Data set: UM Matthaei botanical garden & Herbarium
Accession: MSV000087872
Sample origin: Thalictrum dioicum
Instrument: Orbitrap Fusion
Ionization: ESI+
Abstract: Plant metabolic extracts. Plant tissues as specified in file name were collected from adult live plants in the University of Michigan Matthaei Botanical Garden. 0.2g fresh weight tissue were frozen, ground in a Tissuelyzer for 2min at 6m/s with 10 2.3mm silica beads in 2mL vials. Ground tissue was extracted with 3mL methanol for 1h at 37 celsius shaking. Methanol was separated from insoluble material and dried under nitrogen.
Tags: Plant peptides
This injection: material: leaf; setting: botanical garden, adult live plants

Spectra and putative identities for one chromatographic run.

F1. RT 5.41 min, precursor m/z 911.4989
85.0289:64[C4H5O2+] 97.0288:31[C5H5O2+] 125.0963:40[C8H13O+] 127.0391:38 133.0496:61[C5H9O4+] 145.0495:93 163.0601:38[C6H11O5+] 401.3197:30[C30H41+] 419.3307:100[C30H43O+] 437.3414:38[C30H45O2+]
Result: Ion formula C47H75O17+; adduct and structure open. Confidence 0.99.

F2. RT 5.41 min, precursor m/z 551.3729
73.0291:19[C3H5O2+] 95.0859:21[C7H11+] 109.1014:17[C8H13+] 133.1011:17 199.1481:20[C15H19+] 201.1639:19 333.2568:19[C25H33+] 401.3203:42[C30H41+] 533.3621:25[C35H49O4+] 551.3728:100[C35H51O5+ (precursor)]
Result: Ion formula probably C35H51O5+. Confidence 0.84.

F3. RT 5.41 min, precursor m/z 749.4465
85.0288:25[C4H5O2+] 95.0859:26[C7H11+] 107.0858:29[C8H11+] 109.1014:41[C8H13+] 125.0962:46 159.1166:25 201.1641:31 217.1586:27 419.3303:100[C30H43O+] 437.3409:41[C30H45O2+]
Result: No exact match. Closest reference: Cauloside C, CC1(C)CCC2(C(=O)O)CCC3(C)C(=CCC4C5(C)CCC(OC6OCC(O)C(O)C6OC6OC(CO)C(O)C(O)C6O)C(C)(CO)C5CCC43C)C2C1 ([M+H]+ 767.4576), shifted by -18.0106 (-H2O). That gives C41H65O12+. The formula is firmer than the structure.

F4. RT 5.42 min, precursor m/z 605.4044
95.0860:19[C7H11+] 107.0858:51[C8H11+] 109.1015:47[C8H13+] 121.1014:16 125.0963:100[C8H13O+] 159.1169:17 173.1326:17 187.1481:16 419.3305:31 437.3409:34[C30H45O2+]
Result: Ion formula C35H57O8+; adduct and structure open. Confidence 1.00.

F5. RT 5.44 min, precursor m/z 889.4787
99.0808:29[C6H11O+] 299.2369:50[C21H31O+] 317.2474:29[C21H33O2+] 365.2833:32[C26H37O+] 375.2893:100[C24H39O3+] 383.2941:57[C26H39O2+] 419.3173:50[C26H43O4+] 437.3398:35[C30H45O2+] 455.3516:43[C30H47O3+] 473.3622:28[C30H49O4+]
Result: C44H73O18+; most likely C44H72O18 as [M+H]+. No structure assigned. Likely class: Steroids and steroid derivatives. Confidence 0.95.

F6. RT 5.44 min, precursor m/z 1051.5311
127.0392:26 299.2366:44[C21H31O+] 365.2840:38[C26H37O+] 375.2895:100[C24H39O3+] 383.2942:48[C26H39O2+] 419.3166:59[C26H43O4+] 437.3394:35 455.3516:50[C30H47O3+] 473.3622:37[C30H49O4+] 491.3725:29[C30H51O5+]
Result: Ion formula C50H83O23+; adduct and structure open. Likely class: Steroids and steroid derivatives. Confidence 0.99.

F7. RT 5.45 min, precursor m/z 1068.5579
299.2367:39[C21H31O+] 317.2472:27[C21H33O2+] 365.2837:36[C26H37O+] 375.2893:100[C24H39O3+] 383.2941:65[C26H39O2+] 419.3154:55[C26H43O4+] 437.3415:41[C30H45O2+] 455.3534:54[C30H47O3+] 473.3631:48[C30H49O4+] 491.3720:35[C30H51O5+]
Result: C50H86NO23+; most likely C50H82O23 as [M+NH4]+. No structure assigned. Confidence 0.98.

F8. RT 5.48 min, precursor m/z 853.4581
95.0859:9[C7H11+] 97.0288:15[C5H5O2+] 107.0859:37[C8H11+] 109.1015:23[C8H13+] 125.0962:100[C8H13O+] 127.0389:15 145.0495:18 231.0497:8[C9H11O7+] 419.3311:32[C30H43O+] 437.3407:24[C30H45O2+]
Result: Ion formula C44H69O16+; adduct and structure open. Likely class: Prenol lipids. Confidence 0.90.

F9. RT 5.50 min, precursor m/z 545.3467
73.0290:28[C3H5O2+] 85.0653:62[C5H9O+] 107.0858:28[C8H11+] 159.1168:24 295.2415:45[C22H31+] 319.2417:32[C24H31+] 337.2520:34[C24H33O+] 377.2836:100[C27H37O+] 395.2942:62[C27H39O2+] 545.3479:26[C32H49O7+ (precursor)]
Result: Ion formula C32H49O7+; adduct and structure open. Likely class: Steroids and steroid derivatives. Confidence 0.98.

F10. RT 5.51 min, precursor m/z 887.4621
85.0289:57[C4H5O2+] 97.0288:37[C5H5O2+] 115.0391:22[C5H7O3+] 127.0390:34 133.0495:46[C5H9O4+] 145.0495:86 163.0599:38[C6H11O5+] 295.2418:100[C22H31+] 377.2834:37[C27H37O+] 395.2941:37[C27H39O2+]
Result: Ion formula C44H71O18+; adduct and structure open. Confidence 1.00.

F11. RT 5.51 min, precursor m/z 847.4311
85.0289:34[C4H5O2+] 127.0390:21 133.0495:34[C5H9O4+] 145.0495:51 163.0601:24[C6H11O5+] 295.2415:38[C22H31+] 297.2210:21[C21H29O+] 337.2520:100[C24H33O+] 355.2625:55[C24H35O2+] 391.2838:50[C24H39O4+]
Result: C41H67O18+; most likely C41H66O18 as [M+H]+. No structure assigned. Confidence 0.97.

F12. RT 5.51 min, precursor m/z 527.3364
73.0291:21[C3H5O2+] 85.0653:45[C5H9O+] 95.0860:22[C7H11+] 145.1011:23 159.1166:25 173.1324:23 377.2836:80[C27H37O+] 427.2849:29[C27H39O4+] 509.3256:45[C32H45O5+] 527.3371:100[C32H47O6+ (precursor)]
Result: Ion formula C32H47O6+; adduct and structure open. Confidence 0.93.

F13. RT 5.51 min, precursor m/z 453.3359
95.0859:9[C7H11+] 107.0858:10[C8H11+] 109.1014:12[C8H13+] 125.0962:12 147.1167:9 159.1167:10 173.1325:10 417.3146:13[C30H41O+] 435.3255:40[C30H43O2+] 453.3362:100[C30H45O3+ (precursor)]
Result: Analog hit: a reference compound | CC(=CCCC(CO)C1CCC2(C)C3=C(CCC12C)C1(C)CCC(=O)C(C)(C)C1CC3)C(=O)O | [M+H]+ | delta -18.0106 | -H2O. That gives C30H45O3+. The scaffold is a hypothesis.

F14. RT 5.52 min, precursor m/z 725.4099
85.0289:13[C4H5O2+] 85.0653:17[C5H9O+] 97.0289:12[C5H5O2+] 133.0497:12[C5H9O4+] 201.1637:16 295.2419:100[C22H31+] 313.2527:25[C22H33O+] 377.2838:36[C27H37O+] 395.2943:38[C27H39O2+] 413.3058:16[C27H41O3+]
Result: Ion formula C38H61O13+; adduct and structure open. Confidence 0.95.

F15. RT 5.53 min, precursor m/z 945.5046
85.0289:78[C4H5O2+] 107.0859:64[C8H11+] 109.1016:49[C8H13+] 125.0962:68 127.0392:42 133.0496:56 145.0496:100 159.1168:39 163.0601:40 173.1325:49
Result: C47H76O19, [M+H]+: CC(=CCCC(C)C1CC(O)C2(C)C3CCC4C(C)(C)C(OC5OC(COC6OCC(O)C(O)C6O)C(O)C(O)C5O)CCC45CC35CC(O)C12C)C(=O)OC1OC(CO)C(O)C(O)C1O or an isomer (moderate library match).

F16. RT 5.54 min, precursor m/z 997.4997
145.0495:41 223.0600:18[C11H11O5+] 231.0497:80[C9H11O7+] 249.0603:54[C9H13O8+] 273.0602:45[C11H13O8+] 345.0812:28[C14H17O10+] 363.0917:41[C14H19O11+] 401.3199:25[C30H41+] 419.3304:100[C30H43O+] 437.3412:54[C30H45O2+]
Result: Ion formula C50H77O20+; adduct and structure open. Confidence 0.93.

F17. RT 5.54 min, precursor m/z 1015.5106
105.0185:30[C3H5O4+] 107.0858:41[C8H11+] 109.1014:37[C8H13+] 125.0962:100[C8H13O+] 127.0390:43 145.0495:25 231.0497:28[C9H11O7+] 419.3304:45[C30H43O+] 437.3410:54[C30H45O2+] 455.3519:19[C30H47O3+]
Result: Ion formula C50H79O21+; adduct and structure open. Confidence 0.97.

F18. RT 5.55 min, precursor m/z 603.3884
95.0859:54[C7H11+] 107.0858:87[C8H11+] 109.1014:100[C8H13+] 125.0962:88[C8H13O+] 159.1166:54 173.1323:78 327.2316:85[C22H31O2+] 395.2940:54[C27H39O2+] 435.3251:56[C30H43O2+] 453.3360:70[C30H45O3+]
Result: Ion formula C35H55O8+; adduct and structure open. Confidence 0.99.

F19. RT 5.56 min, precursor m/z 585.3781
73.0291:51[C3H5O2+] 95.0860:53[C7H11+] 107.0859:68[C8H11+] 109.1015:62[C8H13+] 125.0962:77[C8H13O+] 173.1324:52 185.1323:51[C14H17+] 417.3148:45[C30H41O+] 435.3253:83[C30H43O2+] 585.3774:100[C35H53O7+ (precursor)]
Result: Ion formula C35H53O7+; adduct and structure open. Confidence 1.00.

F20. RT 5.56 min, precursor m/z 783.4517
81.0705:78[C6H9+] 85.0290:47[C4H5O2+] 95.0859:71[C7H11+] 107.0858:100[C8H11+] 109.1015:72[C8H13+] 125.0962:85[C8H13O+] 145.1011:54 147.1168:54 159.1168:55 173.1325:69
Result: Ion formula C41H67O14+; adduct and structure open. Confidence 1.00.
